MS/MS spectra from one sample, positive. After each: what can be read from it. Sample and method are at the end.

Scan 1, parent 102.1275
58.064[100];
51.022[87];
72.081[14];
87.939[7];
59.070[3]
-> Ion C6H16N+, likely [M+H]+ of C6H15N; structure open. Likely class: Organonitrogen compounds. Estimated probability 0.97. Observed at 3.8 min.
Candidates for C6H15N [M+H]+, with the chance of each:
  0.38 Triethylamine, CCN(CC)CC
  0.11 N,N-dimethylbutylamine, CCCCN(C)C
  0.08 hexylamine, CCCCCCN
  0.43 none of these
Assigned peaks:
  m/z 58.064 C3H8N+ (C3H8 lost)
  m/z 72.081 C4H10N+ (C2H6 lost)

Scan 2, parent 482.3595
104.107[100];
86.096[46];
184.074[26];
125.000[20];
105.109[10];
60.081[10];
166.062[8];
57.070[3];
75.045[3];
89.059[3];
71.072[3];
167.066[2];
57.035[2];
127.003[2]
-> Lipid LPC O-16:0 (C24H52NO6P, [M+H]+), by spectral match. The spectrum gives chain length, not branching or attachment site. Belongs to ether lysophosphatidylcholine. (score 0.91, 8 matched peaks). Observed at 3.8 min.
Assigned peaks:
  m/z 57.070 C4H9+
  m/z 60.081 C3H10N+
  m/z 75.045 C3H7O2+
  m/z 86.096 C5H12N+
  m/z 104.107 C5H14NO+
  m/z 125.000 C2H6O4P+
  m/z 184.074 C5H15NO4P+

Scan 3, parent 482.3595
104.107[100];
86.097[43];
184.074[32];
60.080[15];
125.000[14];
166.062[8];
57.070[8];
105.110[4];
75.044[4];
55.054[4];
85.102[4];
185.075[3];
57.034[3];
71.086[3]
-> C24H52NO6P, seen as [M+H]+: LPC O-16:0. Class: ether lysophosphatidylcholine. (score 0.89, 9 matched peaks). Observed at 3.9 min.
Assigned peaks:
  m/z 57.070 C4H9+
  m/z 60.080 C3H10N+
  m/z 71.086 C5H11+
  m/z 75.044 C3H7O2+
  m/z 85.102 C6H13+
  m/z 86.097 C5H12N+
  m/z 104.107 C5H14NO+
  m/z 125.000 C2H6O4P+
  m/z 184.074 C5H15NO4P+

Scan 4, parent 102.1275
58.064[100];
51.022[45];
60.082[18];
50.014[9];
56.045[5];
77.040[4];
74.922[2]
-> Ion C6H16N+, likely [M+H]+ of C6H15N; structure open. Likely class: Organonitrogen compounds. Estimated probability 0.90. Observed at 3.4 min.
Candidates, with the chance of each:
  0.40 Triethylamine, CCN(CC)CC as [M+H]+
  0.22 trimethyl(propyl)azanium, CCC[N+](C)(C)C as [M]+
  0.05 N,N-dimethylbutylamine, CCCCN(C)C as [M+H]+
  0.04 diethyl(dimethyl)azanium, CC[N+](C)(C)CC as [M]+
  0.29 none of these
Assigned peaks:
  m/z 58.064 C3H8N+ (C3H8 lost)

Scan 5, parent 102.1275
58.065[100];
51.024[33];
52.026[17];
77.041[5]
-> Ion C6H16N+, likely [M+H]+ of C6H15N; structure open. Likely class: Organonitrogen compounds. Estimated probability 0.96. Observed at 4.1 min.
Candidates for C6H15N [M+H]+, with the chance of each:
  0.38 Triethylamine, CCN(CC)CC
  0.10 1,3-Dimethylbutylamine, CC(C)CC(C)N
  0.10 Dipropylamine, CCCNCCC
  0.06 N,N-dimethylbutylamine, CCCCN(C)C
  0.36 none of these
Assigned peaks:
  m/z 58.065 C3H8N+ (C3H8 lost)

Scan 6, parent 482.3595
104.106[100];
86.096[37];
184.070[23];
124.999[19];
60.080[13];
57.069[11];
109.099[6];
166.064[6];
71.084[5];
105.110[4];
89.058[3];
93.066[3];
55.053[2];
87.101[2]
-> [M+H]+ of LPC O-16:0, C24H52NO6P; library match, given at the level the spectrum supports. (ether lysophosphatidylcholine). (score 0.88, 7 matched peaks). Observed at 3.9 min.
Assigned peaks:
  m/z 57.069 C4H9+
  m/z 60.080 C3H10N+
  m/z 71.084 C5H11+
  m/z 86.096 C5H12N+
  m/z 104.106 C5H14NO+
  m/z 124.999 C2H6O4P+

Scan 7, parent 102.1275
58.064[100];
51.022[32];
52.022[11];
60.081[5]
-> Ion C6H16N+, likely [M+H]+ of C6H15N; structure open. Likely class: Organonitrogen compounds. Estimated probability 0.98. Observed at 3.8 min.
Candidates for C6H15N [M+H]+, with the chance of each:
  0.30 1,3-Dimethylbutylamine, CC(C)CC(C)N
  0.15 Triethylamine, CCN(CC)CC
  0.11 4-methylpentan-1-amine, CC(C)CCCN
  0.05 N,N-dimethylbutylamine, CCCCN(C)C
  0.03 hexylamine, CCCCCCN
  0.36 none of these
Assigned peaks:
  m/z 58.064 C3H8N+ (C3H8 lost)
  m/z 60.081 C3H10N+ (C3H6 lost)

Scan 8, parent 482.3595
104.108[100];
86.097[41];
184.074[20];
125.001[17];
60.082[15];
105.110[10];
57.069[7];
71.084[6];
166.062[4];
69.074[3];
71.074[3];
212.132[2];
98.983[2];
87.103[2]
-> Lipid LPC O-16:0 (C24H52NO6P, [M+H]+), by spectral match. The spectrum gives chain length, not branching or attachment site. (ether lysophosphatidylcholine). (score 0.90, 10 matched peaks). Observed at 3.7 min.
Assigned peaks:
  m/z 57.069 C4H9+
  m/z 60.082 C3H10N+
  m/z 71.084 C5H11+
  m/z 86.097 C5H12N+
  m/z 104.108 C5H14NO+
  m/z 125.001 C2H6O4P+

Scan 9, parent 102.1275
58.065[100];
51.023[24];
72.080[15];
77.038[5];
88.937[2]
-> Ion C6H16N+, likely [M+H]+ of C6H15N; structure open. Likely class: Organonitrogen compounds. Estimated probability 0.98. Observed at 3.4 min.
Candidates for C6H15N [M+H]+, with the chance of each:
  0.38 Triethylamine, CCN(CC)CC
  0.08 Dipropylamine, CCCNCCC
  0.06 hexylamine, CCCCCCN
  0.48 none of these
Assigned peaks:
  m/z 58.065 C3H8N+ (C3H8 lost)
  m/z 72.080 C4H10N+ (C2H6 lost)

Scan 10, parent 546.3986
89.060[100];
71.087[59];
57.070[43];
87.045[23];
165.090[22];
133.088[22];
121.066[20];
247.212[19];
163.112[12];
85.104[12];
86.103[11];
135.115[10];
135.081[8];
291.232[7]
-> The ion is C29H56NO8+. Likely class: Phenol ethers. Estimated probability 1.00. Observed at 3.5 min.
Assigned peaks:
  m/z 57.070 C4H9+
  m/z 71.087 C5H11+
  m/z 87.045 C4H7O2+
  m/z 121.066 C8H9O+
  m/z 135.081 C9H11O+
  m/z 163.112 C11H15O+
  m/z 165.090 C10H13O2+
  m/z 291.232 C19H31O2+

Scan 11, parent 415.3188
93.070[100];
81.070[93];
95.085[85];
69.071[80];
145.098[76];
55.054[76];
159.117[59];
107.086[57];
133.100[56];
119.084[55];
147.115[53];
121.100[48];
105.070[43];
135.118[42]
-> The ion is C27H43O3+. Estimated probability 0.99. Observed at 3.6 min.
Assigned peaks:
  m/z 55.054 C4H7+
  m/z 69.071 C5H9+
  m/z 81.070 C6H9+
  m/z 93.070 C7H9+
  m/z 95.085 C7H11+
  m/z 105.070 C8H9+
  m/z 107.086 C8H11+
  m/z 121.100 C9H13+
  m/z 133.100 C10H13+
  m/z 135.118 C10H15+
  m/z 159.117 C12H15+

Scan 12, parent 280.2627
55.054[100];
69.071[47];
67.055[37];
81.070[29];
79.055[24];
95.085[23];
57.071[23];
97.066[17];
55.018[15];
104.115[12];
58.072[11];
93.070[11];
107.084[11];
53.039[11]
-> The ion is C18H34NO+. Estimated probability 1.00. Observed at 3.3 min.
Assigned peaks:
  m/z 53.039 C4H5+
  m/z 55.018 C3H3O+
  m/z 55.054 C4H7+
  m/z 57.071 C4H9+
  m/z 67.055 C5H7+
  m/z 69.071 C5H9+
  m/z 79.055 C6H7+
  m/z 81.070 C6H9+
  m/z 93.070 C7H9+
  m/z 95.085 C7H11+
  m/z 97.066 C6H9O+

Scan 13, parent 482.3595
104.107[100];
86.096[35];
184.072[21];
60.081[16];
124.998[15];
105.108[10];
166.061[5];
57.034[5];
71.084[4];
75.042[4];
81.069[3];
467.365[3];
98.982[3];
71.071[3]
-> Lipid LPC O-16:0 (C24H52NO6P, [M+H]+), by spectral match. The spectrum gives chain length, not branching or attachment site. (ether lysophosphatidylcholine). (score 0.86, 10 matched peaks). Observed at 3.9 min.
Assigned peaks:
  m/z 60.081 C3H10N+
  m/z 71.084 C5H11+
  m/z 86.096 C5H12N+
  m/z 104.107 C5H14NO+
  m/z 124.998 C2H6O4P+
  m/z 184.072 C5H15NO4P+

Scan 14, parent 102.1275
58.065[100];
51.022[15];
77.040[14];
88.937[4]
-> Ion C6H16N+, likely [M+H]+ of C6H15N; structure open. Likely class: Organonitrogen compounds. Estimated probability 0.97. Observed at 3.3 min.
Candidates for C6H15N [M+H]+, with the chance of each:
  0.38 Triethylamine, CCN(CC)CC
  0.09 Dipropylamine, CCCNCCC
  0.09 1,3-Dimethylbutylamine, CC(C)CC(C)N
  0.06 N,N-dimethylbutylamine, CCCCN(C)C
  0.05 hexylamine, CCCCCCN
  0.33 none of these
Assigned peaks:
  m/z 58.065 C3H8N+ (C3H8 lost)

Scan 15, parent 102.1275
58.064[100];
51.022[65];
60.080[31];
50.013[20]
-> Ion C6H16N+, likely [M+H]+ of C6H15N; structure open. Likely class: Organonitrogen compounds. Estimated probability 0.94. Observed at 3.5 min.
Candidates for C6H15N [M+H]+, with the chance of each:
  0.28 methanidyl(pentan-2-yl)azanium, [CH2-][NH2+]C(C)CCC
  0.11 1,3-Dimethylbutylamine, CC(C)CC(C)N
  0.10 4-methylpentan-1-amine, CC(C)CCCN
  0.09 N,N-dimethylbutylamine, CCCCN(C)C
  0.05 hexylamine, CCCCCCN
  0.37 none of these
Assigned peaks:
  m/z 58.064 C3H8N+ (C3H8 lost)
  m/z 60.080 C3H10N+ (C3H6 lost)

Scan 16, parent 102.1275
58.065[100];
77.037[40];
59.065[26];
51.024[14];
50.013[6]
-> Ion C6H16N+, likely [M+H]+ of C6H15N; structure open. Likely class: Organonitrogen compounds. Estimated probability 0.94. Observed at 3.8 min.
Candidates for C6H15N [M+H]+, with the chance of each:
  0.30 Triethylamine, CCN(CC)CC
  0.11 1,3-Dimethylbutylamine, CC(C)CC(C)N
  0.08 N,N-dimethylbutylamine, CCCCN(C)C
  0.51 none of these
Assigned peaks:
  m/z 58.065 C3H8N+ (C3H8 lost)

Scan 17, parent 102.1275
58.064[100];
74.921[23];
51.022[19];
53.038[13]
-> Ion C6H16N+, likely [M+H]+ of C6H15N; structure open. Likely class: Organonitrogen compounds. Estimated probability 0.96. Observed at 3.6 min.
Candidates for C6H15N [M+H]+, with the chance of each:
  0.38 Triethylamine, CCN(CC)CC
  0.10 1,3-Dimethylbutylamine, CC(C)CC(C)N
  0.10 Dipropylamine, CCCNCCC
  0.07 N,N-dimethylbutylamine, CCCCN(C)C
  0.35 none of these
Assigned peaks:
  m/z 58.064 C3H8N+ (C3H8 lost)

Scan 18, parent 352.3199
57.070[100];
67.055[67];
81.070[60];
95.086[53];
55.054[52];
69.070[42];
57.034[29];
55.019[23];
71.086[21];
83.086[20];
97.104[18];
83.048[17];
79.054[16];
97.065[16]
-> The ion is C22H42NO2+. Estimated probability 0.99. Observed at 4.1 min.
Assigned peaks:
  m/z 55.019 C3H3O+
  m/z 55.054 C4H7+
  m/z 57.034 C3H5O+
  m/z 57.070 C4H9+
  m/z 67.055 C5H7+
  m/z 69.070 C5H9+
  m/z 71.086 C5H11+
  m/z 79.054 C6H7+
  m/z 81.070 C6H9+
  m/z 83.048 C5H7O+
  m/z 83.086 C6H11+
  m/z 95.086 C7H11+
  m/z 97.065 C6H9O+

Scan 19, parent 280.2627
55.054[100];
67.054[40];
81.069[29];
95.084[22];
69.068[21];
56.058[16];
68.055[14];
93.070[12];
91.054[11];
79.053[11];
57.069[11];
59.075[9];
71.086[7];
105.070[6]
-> The ion is C18H34NO+. Estimated probability 1.00. Observed at 3.2 min.
Assigned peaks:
  m/z 55.054 C4H7+
  m/z 57.069 C4H9+
  m/z 67.054 C5H7+
  m/z 71.086 C5H11+
  m/z 79.053 C6H7+
  m/z 81.069 C6H9+
  m/z 91.054 C7H7+
  m/z 93.070 C7H9+
  m/z 95.084 C7H11+
  m/z 105.070 C8H9+

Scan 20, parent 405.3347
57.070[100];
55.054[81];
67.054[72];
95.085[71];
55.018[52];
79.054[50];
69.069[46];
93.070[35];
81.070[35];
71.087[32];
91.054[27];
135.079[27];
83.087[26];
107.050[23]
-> The ion is C26H45O3+. Estimated probability 0.97. Observed at 4.1 min.
Assigned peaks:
  m/z 55.018 C3H3O+
  m/z 55.054 C4H7+
  m/z 57.070 C4H9+
  m/z 67.054 C5H7+
  m/z 69.069 C5H9+
  m/z 71.087 C5H11+
  m/z 79.054 C6H7+
  m/z 81.070 C6H9+
  m/z 83.087 C6H11+
  m/z 91.054 C7H7+
  m/z 93.070 C7H9+
  m/z 95.085 C7H11+
  m/z 107.050 C7H7O+
  m/z 135.079 C9H11O+

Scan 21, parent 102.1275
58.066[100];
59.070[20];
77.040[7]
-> Ion C6H16N+, likely [M+H]+ of C6H15N; structure open. Likely class: Organonitrogen compounds. Estimated probability 0.97. Observed at 3.9 min.
Candidates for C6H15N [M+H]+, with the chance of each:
  0.35 Triethylamine, CCN(CC)CC
  0.06 Dipropylamine, CCCNCCC
  0.06 1,3-Dimethylbutylamine, CC(C)CC(C)N
  0.06 hexylamine, CCCCCCN
  0.47 none of these
Assigned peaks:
  m/z 58.066 C3H8N+ (C3H8 lost)

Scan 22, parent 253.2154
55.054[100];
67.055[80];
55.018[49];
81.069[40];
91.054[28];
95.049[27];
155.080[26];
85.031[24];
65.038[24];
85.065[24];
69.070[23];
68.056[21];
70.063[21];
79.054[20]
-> The ion is C16H29O2+. Estimated probability 0.95. Observed at 3.3 min.
Assigned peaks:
  m/z 55.018 C3H3O+
  m/z 55.054 C4H7+
  m/z 65.038 C5H5+
  m/z 67.055 C5H7+
  m/z 69.070 C5H9+
  m/z 79.054 C6H7+
  m/z 81.069 C6H9+
  m/z 85.065 C5H9O+
  m/z 91.054 C7H7+
  m/z 95.049 C6H7O+

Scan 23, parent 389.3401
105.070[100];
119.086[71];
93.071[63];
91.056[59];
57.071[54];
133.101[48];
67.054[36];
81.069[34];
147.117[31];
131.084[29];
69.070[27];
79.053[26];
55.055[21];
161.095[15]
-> Tentative composition C26H45O2+. Estimated probability 0.64. Observed at 4.0 min.
Assigned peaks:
  m/z 55.055 C4H7+
  m/z 57.071 C4H9+
  m/z 67.054 C5H7+
  m/z 69.070 C5H9+
  m/z 79.053 C6H7+
  m/z 81.069 C6H9+
  m/z 93.071 C7H9+
  m/z 105.070 C8H9+
  m/z 119.086 C9H11+
  m/z 131.084 C10H11+
  m/z 133.101 C10H13+
  m/z 147.117 C11H15+
  m/z 161.095 C11H13O+

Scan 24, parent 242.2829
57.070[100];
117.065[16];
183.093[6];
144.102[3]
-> The ion is C16H36N+. Likely class: Organonitrogen compounds. Estimated probability 1.00. Observed at 3.4 min.
Assigned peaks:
  m/z 57.070 C4H9+

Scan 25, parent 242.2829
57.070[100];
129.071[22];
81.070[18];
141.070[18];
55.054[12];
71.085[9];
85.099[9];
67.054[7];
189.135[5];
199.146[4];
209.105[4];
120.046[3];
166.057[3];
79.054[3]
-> The ion is C16H36N+. Likely class: Organonitrogen compounds. Estimated probability 0.99. Observed at 3.3 min.
Assigned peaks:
  m/z 55.054 C4H7+
  m/z 57.070 C4H9+
  m/z 71.085 C5H11+

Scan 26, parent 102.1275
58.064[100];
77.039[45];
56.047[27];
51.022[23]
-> Ion C6H16N+, likely [M+H]+ of C6H15N; structure open. Likely class: Organonitrogen compounds. Estimated probability 0.95. Observed at 3.7 min.
Candidates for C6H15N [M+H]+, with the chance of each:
  0.30 Triethylamine, CCN(CC)CC
  0.12 N,N-dimethylbutylamine, CCCCN(C)C
  0.10 1,3-Dimethylbutylamine, CC(C)CC(C)N
  0.48 none of these
Assigned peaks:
  m/z 58.064 C3H8N+ (C3H8 lost)

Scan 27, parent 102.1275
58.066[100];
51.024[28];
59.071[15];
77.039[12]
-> Ion C6H16N+, likely [M+H]+ of C6H15N; structure open. Likely class: Organonitrogen compounds. Estimated probability 0.96. Observed at 3.6 min.
Candidates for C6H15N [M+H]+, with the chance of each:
  0.35 Triethylamine, CCN(CC)CC
  0.11 Dipropylamine, CCCNCCC
  0.08 1,3-Dimethylbutylamine, CC(C)CC(C)N
  0.08 N,N-dimethylbutylamine, CCCCN(C)C
  0.38 none of these
Assigned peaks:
  m/z 58.066 C3H8N+ (C3H8 lost)

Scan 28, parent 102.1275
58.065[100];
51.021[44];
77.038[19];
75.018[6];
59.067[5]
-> Ion C6H16N+, likely [M+H]+ of C6H15N; structure open. Likely class: Organonitrogen compounds. Estimated probability 0.95. Observed at 3.5 min.
Candidates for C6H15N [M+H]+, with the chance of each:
  0.38 Triethylamine, CCN(CC)CC
  0.09 Dipropylamine, CCCNCCC
  0.09 1,3-Dimethylbutylamine, CC(C)CC(C)N
  0.08 N,N-dimethylbutylamine, CCCCN(C)C
  0.07 hexylamine, CCCCCCN
  0.29 none of these
Assigned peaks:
  m/z 58.065 C3H8N+ (C3H8 lost)

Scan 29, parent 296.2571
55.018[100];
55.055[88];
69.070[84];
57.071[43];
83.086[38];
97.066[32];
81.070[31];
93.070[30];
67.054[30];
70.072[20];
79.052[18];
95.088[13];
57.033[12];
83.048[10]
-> The ion is C18H34NO2+. Estimated probability 0.99. Observed at 3.4 min.
Assigned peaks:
  m/z 55.018 C3H3O+
  m/z 55.055 C4H7+
  m/z 57.033 C3H5O+
  m/z 57.071 C4H9+
  m/z 67.054 C5H7+
  m/z 69.070 C5H9+
  m/z 81.070 C6H9+
  m/z 83.048 C5H7O+
  m/z 83.086 C6H11+
  m/z 93.070 C7H9+
  m/z 97.066 C6H9O+

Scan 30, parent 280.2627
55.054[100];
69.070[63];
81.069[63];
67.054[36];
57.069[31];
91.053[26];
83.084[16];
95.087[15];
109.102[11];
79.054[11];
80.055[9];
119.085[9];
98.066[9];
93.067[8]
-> The ion is C18H34NO+. Estimated probability 1.00. Observed at 3.2 min.
Assigned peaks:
  m/z 55.054 C4H7+
  m/z 57.069 C4H9+
  m/z 67.054 C5H7+
  m/z 69.070 C5H9+
  m/z 79.054 C6H7+
  m/z 81.069 C6H9+
  m/z 83.084 C6H11+
  m/z 91.053 C7H7+
  m/z 109.102 C8H13+
  m/z 119.085 C9H11+

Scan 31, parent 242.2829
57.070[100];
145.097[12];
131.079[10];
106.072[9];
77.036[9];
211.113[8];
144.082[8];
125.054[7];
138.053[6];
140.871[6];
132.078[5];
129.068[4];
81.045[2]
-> The ion is C16H36N+. Likely class: Organonitrogen compounds. Estimated probability 0.95. Observed at 3.3 min.
Assigned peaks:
  m/z 57.070 C4H9+

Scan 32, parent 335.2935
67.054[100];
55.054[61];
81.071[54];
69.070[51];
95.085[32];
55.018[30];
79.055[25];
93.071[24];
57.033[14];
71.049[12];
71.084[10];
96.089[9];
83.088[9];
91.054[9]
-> The ion is C22H39O2+. Estimated probability 0.99. Observed at 4.1 min.
Assigned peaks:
  m/z 55.018 C3H3O+
  m/z 55.054 C4H7+
  m/z 57.033 C3H5O+
  m/z 67.054 C5H7+
  m/z 69.070 C5H9+
  m/z 71.049 C4H7O+
  m/z 71.084 C5H11+
  m/z 79.055 C6H7+
  m/z 81.071 C6H9+
  m/z 91.054 C7H7+
  m/z 93.071 C7H9+
  m/z 95.085 C7H11+

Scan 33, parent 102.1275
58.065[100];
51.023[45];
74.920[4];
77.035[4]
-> Ion C6H16N+, likely [M+H]+ of C6H15N; structure open. Likely class: Organonitrogen compounds. Estimated probability 0.92. Observed at 3.7 min.
Candidates, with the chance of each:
  0.40 Triethylamine, CCN(CC)CC as [M+H]+
  0.22 trimethyl(propyl)azanium, CCC[N+](C)(C)C as [M]+
  0.05 N,N-dimethylbutylamine, CCCCN(C)C as [M+H]+
  0.04 diethyl(dimethyl)azanium, CC[N+](C)(C)CC as [M]+
  0.29 none of these
Assigned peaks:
  m/z 58.065 C3H8N+ (C3H8 lost)

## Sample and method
Study organism: Marine sponges, algae and tunicates
Study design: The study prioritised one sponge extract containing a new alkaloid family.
Extract: n-BuOH partition of EtOH extract
Method: UPLC-QTOF MS/MS, Agilent 6545
Material: marine sponge n-BuOH extract
Dataset: Marine Specimens Lab
